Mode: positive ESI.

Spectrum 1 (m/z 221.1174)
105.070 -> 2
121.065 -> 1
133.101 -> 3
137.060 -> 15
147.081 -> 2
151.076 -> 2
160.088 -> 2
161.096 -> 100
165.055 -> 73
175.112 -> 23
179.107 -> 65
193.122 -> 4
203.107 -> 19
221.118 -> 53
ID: Level 3: C13H16O3 | [M+H]+ | c1(OC)cccc(C(=O)OCC=C(C)C)c1 or isomer. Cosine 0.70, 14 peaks. Observed at 10.4 min.
Annotated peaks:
105.070 C8H9+
121.065 C8H9O+
133.101 C10H13+ loss of C3H4O3
137.060 C8H9O2+ loss of C5H8O
147.081 C10H11O+ loss of C3H6O2
151.076 C9H11O2+ loss of C4H6O
161.096 C11H13O+ loss of C2H4O2
165.055 C9H9O3+ loss of C4H8
175.112 C12H15O+ loss of CH2O2
179.107 C11H15O2+ loss of C2H2O
193.122 C12H17O2+ loss of CO
203.107 C13H15O2+ loss of H2O
221.118 C13H17O3+ (precursor)

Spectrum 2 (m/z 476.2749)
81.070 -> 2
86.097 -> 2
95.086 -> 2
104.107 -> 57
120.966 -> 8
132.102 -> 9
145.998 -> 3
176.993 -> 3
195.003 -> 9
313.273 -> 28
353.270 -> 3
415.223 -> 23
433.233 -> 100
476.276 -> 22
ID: Tentative: LPE 16:0 (C21H44NO7P, [M+Na]+). Belongs to lysophosphatidylethanolamine. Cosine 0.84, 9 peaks. Observed at 10.2 min.
Annotated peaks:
95.086 C7H11+
145.998 C2H6NNaO3P+
176.993 C3H7NaO5P+
195.003 C3H9NaO6P+
313.273 C19H37O3+
415.223 C19H37NaO6P+ loss of C2H7NO
433.233 C19H39NaO7P+ loss of C2H5N
476.276 C21H44NNaO7P+ (precursor)

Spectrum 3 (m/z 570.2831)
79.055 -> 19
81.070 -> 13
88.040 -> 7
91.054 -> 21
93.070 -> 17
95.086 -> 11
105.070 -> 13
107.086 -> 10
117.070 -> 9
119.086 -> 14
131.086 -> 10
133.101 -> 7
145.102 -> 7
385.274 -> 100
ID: LPS 22:6, C28H44NO9P, [M+H]+ (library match). Double-bond position and branching are not determined. Belongs to lysophosphatidylserine. Observed at 9.9 min.
Annotated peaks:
91.054 C7H7+
93.070 C7H9+
95.086 C7H11+
105.070 C8H9+
107.086 C8H11+
117.070 C9H9+
119.086 C9H11+
131.086 C10H11+
133.101 C10H13+
385.274 C25H37O3+

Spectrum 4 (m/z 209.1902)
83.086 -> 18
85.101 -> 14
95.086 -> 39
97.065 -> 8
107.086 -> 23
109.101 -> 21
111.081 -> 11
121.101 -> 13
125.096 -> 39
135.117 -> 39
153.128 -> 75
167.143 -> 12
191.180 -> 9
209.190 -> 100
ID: Level 2: 2,4,7,9-Tetramethyl-5-decyne-4,7-diol | C14H26O2 | [M+H-H2O]+ | CC(C)CC(C)(O)C#CC(C)(O)CC(C)C. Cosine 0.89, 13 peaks. Observed at 9.4 min.
Annotated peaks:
83.086 C6H11+
85.101 C6H13+
95.086 C7H11+
107.086 C8H11+
109.101 C8H13+
111.081 C7H11O+ loss of C7H14
121.101 C9H13+ loss of C5H12O
125.096 C8H13O+ (*C#CC(C)(O)CC(C)C)
135.117 C10H15+ loss of C4H10O
153.128 C10H17O+ loss of C4H8
167.143 C11H19O+ loss of C3H6
191.180 C14H23+ loss of H2O
209.190 C14H25O+ (precursor)

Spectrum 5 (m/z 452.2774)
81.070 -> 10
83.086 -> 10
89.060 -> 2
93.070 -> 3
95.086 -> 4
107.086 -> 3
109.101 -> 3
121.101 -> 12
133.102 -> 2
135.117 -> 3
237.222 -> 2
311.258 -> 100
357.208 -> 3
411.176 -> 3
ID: Level 3: LPE 16:1 | C21H42NO7P | [M+H]+. Observed at 9.7 min.
Annotated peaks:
81.070 C6H9+
83.086 C6H11+
121.101 C9H13+
311.258 C19H35O3+

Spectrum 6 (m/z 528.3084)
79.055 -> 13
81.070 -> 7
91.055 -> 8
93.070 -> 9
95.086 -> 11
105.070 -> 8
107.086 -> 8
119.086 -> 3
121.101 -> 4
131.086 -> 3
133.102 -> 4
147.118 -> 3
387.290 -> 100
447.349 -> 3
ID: Fragments are those of a lysophosphatidylethanolamine. Mass fits LPE 22:5, C27H46NO7P, as [M+H]+. Observed at 10.0 min.
Annotated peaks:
79.055 C6H7+
81.070 C6H9+
91.055 C7H7+
93.070 C7H9+
95.086 C7H11+
105.070 C8H9+
107.086 C8H11+
387.290 C25H39O3+

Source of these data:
Source given for the study: environmental samples
Acquired on: Q Exactive
Extract: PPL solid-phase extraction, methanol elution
Material: seawater dissolved organic matter
Method: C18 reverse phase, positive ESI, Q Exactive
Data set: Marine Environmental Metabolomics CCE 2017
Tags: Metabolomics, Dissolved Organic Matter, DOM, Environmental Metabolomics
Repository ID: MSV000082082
